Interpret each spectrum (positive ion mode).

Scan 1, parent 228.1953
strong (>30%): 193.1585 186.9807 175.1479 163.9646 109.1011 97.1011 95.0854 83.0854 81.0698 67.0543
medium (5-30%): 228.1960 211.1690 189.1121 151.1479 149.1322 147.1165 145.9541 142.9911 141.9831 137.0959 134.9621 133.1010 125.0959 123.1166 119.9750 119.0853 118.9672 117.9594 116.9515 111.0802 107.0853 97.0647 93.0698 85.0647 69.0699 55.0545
Ion formula C13H26NO2+; adduct and structure open. Likely class: Fatty Acyls. Confidence 1.00. Observed at 542 s.
Peaks:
  55.0545 = C4H7+ loss of C9H19NO2
  67.0543 = C5H7+ loss of C8H19NO2
  69.0699 = C5H9+ loss of C8H17NO2
  81.0698 = C6H9+ loss of C7H17NO2
  83.0854 = C6H11+ loss of C7H15NO2
  85.0647 = C5H9O+ loss of C8H17NO
  93.0698 = C7H9+ loss of C6H17NO2
  95.0854 = C7H11+ loss of C6H15NO2
  97.0647 = C6H9O+ loss of C7H17NO
  97.1011 = C7H13+ loss of C6H13NO2
  107.0853 = C8H11+ loss of C5H15NO2
  109.1011 = C8H13+ loss of C5H13NO2
  111.0802 = C7H11O+ loss of C6H15NO
  119.0853 = C9H11+ loss of C4H15NO2
  123.1166 = C9H15+ loss of C4H11NO2
  125.0959 = C8H13O+ loss of C5H13NO
  133.1010 = C10H13+ loss of C3H13NO2
  147.1165 = C11H15+ loss of C2H11NO2
  149.1322 = C11H17+ loss of C2H9NO2
  151.1479 = C11H19+ loss of C2H7NO2
  175.1479 = C13H19+ loss of 2 H2O + NH3
  193.1585 = C13H21O+ loss of H2O + NH3
  211.1690 = C13H23O2+ loss of NH3
  228.1960 = C13H26NO2+ (precursor)

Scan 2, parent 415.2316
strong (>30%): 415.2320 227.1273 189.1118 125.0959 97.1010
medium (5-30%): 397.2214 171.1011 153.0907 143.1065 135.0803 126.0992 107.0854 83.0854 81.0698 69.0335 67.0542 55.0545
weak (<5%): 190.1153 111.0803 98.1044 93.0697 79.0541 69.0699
Ion formula C21H35O8+; adduct and structure open. Confidence 0.94. Observed at 542 s.
Peaks:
  55.0545 = C4H7+
  67.0542 = C5H7+
  69.0335 = C4H5O+
  79.0541 = C6H7+
  81.0698 = C6H9+
  83.0854 = C6H11+
  97.1010 = C7H13+
  107.0854 = C8H11+
  125.0959 = C8H13O+
  135.0803 = C9H11O+
  143.1065 = C8H15O2+
  153.0907 = C9H13O2+
  171.1011 = C9H15O3+
  189.1118 = C9H17O4+
  227.1273 = C12H19O4+ loss of C9H16O4
  397.2214 = C21H33O7+ loss of H2O
  415.2320 = C21H35O8+ (precursor)

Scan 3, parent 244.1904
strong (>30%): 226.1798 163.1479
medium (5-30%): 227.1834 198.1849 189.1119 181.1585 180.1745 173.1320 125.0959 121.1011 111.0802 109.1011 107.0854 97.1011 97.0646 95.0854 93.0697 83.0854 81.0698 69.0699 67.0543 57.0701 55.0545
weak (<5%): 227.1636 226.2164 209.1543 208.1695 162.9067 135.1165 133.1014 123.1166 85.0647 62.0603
C13H26NO3+; most likely C13H25NO3 as [M+H]+. No structure assigned. Likely class: Fatty Acyls. Confidence 0.96. Observed at 550 s.
Ranked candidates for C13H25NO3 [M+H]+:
  13-amino-13-oxotridecanoic acid, NC(=O)CCCCCCCCCCCC(=O)O (in silico): 0.21
  none of these: 0.79
Peaks:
  55.0545 = C4H7+ loss of C9H19NO3
  57.0701 = C4H9+ loss of C9H17NO3
  67.0543 = C5H7+ loss of C8H19NO3
  69.0699 = C5H9+ loss of C8H17NO3
  81.0698 = C6H9+ loss of C7H17NO3
  83.0854 = C6H11+ loss of C7H15NO3
  93.0697 = C7H9+ loss of C6H17NO3
  95.0854 = C7H11+ loss of C6H15NO3
  97.0646 = C6H9O+ loss of C7H17NO2
  97.1011 = C7H13+ loss of C6H13NO3
  107.0854 = C8H11+ loss of C5H15NO3
  109.1011 = C8H13+ loss of C5H13NO3
  111.0802 = C7H11O+ loss of C6H15NO2
  121.1011 = C9H13+ loss of C4H13NO3
  125.0959 = C8H13O+ loss of C5H13NO2
  163.1479 = C12H19+ loss of CH7NO3
  173.1320 = C13H17+ loss of H9NO3
  180.1745 = C12H22N+ loss of CH2O2 + H2O
  181.1585 = C12H21O+ loss of CH5NO2
  198.1849 = C12H24NO+ loss of CH2O2
  226.1798 = C13H24NO2+ loss of H2O

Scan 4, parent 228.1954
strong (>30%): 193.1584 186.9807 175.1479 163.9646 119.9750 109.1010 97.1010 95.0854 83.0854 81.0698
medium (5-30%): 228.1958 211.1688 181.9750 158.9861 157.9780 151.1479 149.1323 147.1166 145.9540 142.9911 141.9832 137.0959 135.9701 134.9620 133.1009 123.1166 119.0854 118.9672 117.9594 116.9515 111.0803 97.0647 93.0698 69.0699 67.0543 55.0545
Ion formula C13H26NO2+; adduct and structure open. Confidence 0.99. Observed at 553 s.
Peaks:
  55.0545 = C4H7+ loss of C9H19NO2
  67.0543 = C5H7+ loss of C8H19NO2
  69.0699 = C5H9+ loss of C8H17NO2
  81.0698 = C6H9+ loss of C7H17NO2
  83.0854 = C6H11+ loss of C7H15NO2
  93.0698 = C7H9+ loss of C6H17NO2
  95.0854 = C7H11+ loss of C6H15NO2
  97.0647 = C6H9O+ loss of C7H17NO
  97.1010 = C7H13+ loss of C6H13NO2
  109.1010 = C8H13+ loss of C5H13NO2
  111.0803 = C7H11O+ loss of C6H15NO
  119.0854 = C9H11+ loss of C4H15NO2
  123.1166 = C9H15+ loss of C4H11NO2
  133.1009 = C10H13+ loss of C3H13NO2
  147.1166 = C11H15+ loss of C2H11NO2
  149.1323 = C11H17+ loss of C2H9NO2
  151.1479 = C11H19+ loss of C2H7NO2
  175.1479 = C13H19+ loss of 2 H2O + NH3
  193.1584 = C13H21O+ loss of H2O + NH3
  211.1688 = C13H23O2+ loss of NH3
  228.1958 = C13H26NO2+ (precursor)

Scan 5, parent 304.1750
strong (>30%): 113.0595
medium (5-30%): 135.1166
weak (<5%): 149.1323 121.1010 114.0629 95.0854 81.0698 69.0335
Ion formula C14H26NO6+; adduct and structure open. Likely class: Carboxylic acids and derivatives. Confidence 0.98. Observed at 556 s.
Peaks:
  113.0595 = C6H9O2+ loss of C8H17NO4
  121.1010 = C9H13+ loss of C5H13NO6
  135.1166 = C10H15+ loss of C4H11NO6

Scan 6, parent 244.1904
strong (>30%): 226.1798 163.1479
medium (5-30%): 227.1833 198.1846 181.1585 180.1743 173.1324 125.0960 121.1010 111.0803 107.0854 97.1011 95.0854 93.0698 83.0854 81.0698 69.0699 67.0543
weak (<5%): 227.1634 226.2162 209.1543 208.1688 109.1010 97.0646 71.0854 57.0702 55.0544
C13H26NO3+; most likely C13H25NO3 as [M+H]+. No structure assigned. Likely class: Fatty Acyls. Confidence 0.97. Observed at 561 s.
Ranked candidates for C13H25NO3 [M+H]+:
  13-amino-13-oxotridecanoic acid, NC(=O)CCCCCCCCCCCC(=O)O (in silico): 0.21
  none of these: 0.79
Peaks:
  55.0544 = C4H7+ loss of C9H19NO3
  57.0702 = C4H9+ loss of C9H17NO3
  67.0543 = C5H7+ loss of C8H19NO3
  69.0699 = C5H9+ loss of C8H17NO3
  81.0698 = C6H9+ loss of C7H17NO3
  83.0854 = C6H11+ loss of C7H15NO3
  93.0698 = C7H9+ loss of C6H17NO3
  95.0854 = C7H11+ loss of C6H15NO3
  97.0646 = C6H9O+ loss of C7H17NO2
  97.1011 = C7H13+ loss of C6H13NO3
  107.0854 = C8H11+ loss of C5H15NO3
  111.0803 = C7H11O+ loss of C6H15NO2
  121.1010 = C9H13+ loss of C4H13NO3
  125.0960 = C8H13O+ loss of C5H13NO2
  163.1479 = C12H19+ loss of CH7NO3
  173.1324 = C13H17+ loss of H9NO3
  180.1743 = C12H22N+ loss of CH2O2 + H2O
  181.1585 = C12H21O+ loss of CH5NO2
  198.1846 = C12H24NO+ loss of CH2O2
  209.1543 = C13H21O2+ loss of H2O + NH3
  226.1798 = C13H24NO2+ loss of H2O

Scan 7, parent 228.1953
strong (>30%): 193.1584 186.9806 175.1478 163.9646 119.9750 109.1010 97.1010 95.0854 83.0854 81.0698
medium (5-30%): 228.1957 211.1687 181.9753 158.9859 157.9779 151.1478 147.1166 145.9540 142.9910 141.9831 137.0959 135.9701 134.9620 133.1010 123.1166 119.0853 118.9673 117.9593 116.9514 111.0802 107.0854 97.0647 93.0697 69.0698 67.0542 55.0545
Ion formula C13H26NO2+; adduct and structure open. Confidence 0.99. Observed at 564 s.
Peaks:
  55.0545 = C4H7+ loss of C9H19NO2
  67.0542 = C5H7+ loss of C8H19NO2
  69.0698 = C5H9+ loss of C8H17NO2
  81.0698 = C6H9+ loss of C7H17NO2
  83.0854 = C6H11+ loss of C7H15NO2
  93.0697 = C7H9+ loss of C6H17NO2
  95.0854 = C7H11+ loss of C6H15NO2
  97.0647 = C6H9O+ loss of C7H17NO
  97.1010 = C7H13+ loss of C6H13NO2
  107.0854 = C8H11+ loss of C5H15NO2
  109.1010 = C8H13+ loss of C5H13NO2
  111.0802 = C7H11O+ loss of C6H15NO
  119.0853 = C9H11+ loss of C4H15NO2
  123.1166 = C9H15+ loss of C4H11NO2
  133.1010 = C10H13+ loss of C3H13NO2
  147.1166 = C11H15+ loss of C2H11NO2
  151.1478 = C11H19+ loss of C2H7NO2
  175.1478 = C13H19+ loss of 2 H2O + NH3
  193.1584 = C13H21O+ loss of H2O + NH3
  211.1687 = C13H23O2+ loss of NH3
  228.1957 = C13H26NO2+ (precursor)

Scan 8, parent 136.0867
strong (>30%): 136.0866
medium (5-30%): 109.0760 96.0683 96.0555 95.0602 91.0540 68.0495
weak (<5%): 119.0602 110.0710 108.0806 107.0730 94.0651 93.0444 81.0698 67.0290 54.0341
Ion formula C7H10N3+; adduct and structure open. Confidence 0.98. Observed at 567 s.
Peaks:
  54.0341 = C3H4N+ loss of C4H6N2
  67.0290 = C3H3N2+ loss of C4H7N
  68.0495 = C4H6N+ loss of C3H4N2
  81.0698 = C6H9+ loss of CHN3
  93.0444 = C5H5N2+ loss of C2H5N
  94.0651 = C6H8N+ loss of CH2N2
  95.0602 = C5H7N2+ loss of C2H3N
  96.0555 = C4H6N3+ loss of C3H4
  109.0760 = C6H9N2+ loss of HCN
  110.0710 = C5H8N3+ loss of C2H2
  119.0602 = C7H7N2+ loss of NH3
  136.0866 = C7H10N3+ (precursor)

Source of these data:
Source given for the study: built environment
MS platform: Q Exactive
Material: metal surface swab
Surface location: garbage_can
Method: C18 positive ESI Q Exactive Plus
Extract: 50% ethanol
Setting: research building
Project: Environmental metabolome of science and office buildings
Keywords: built environment
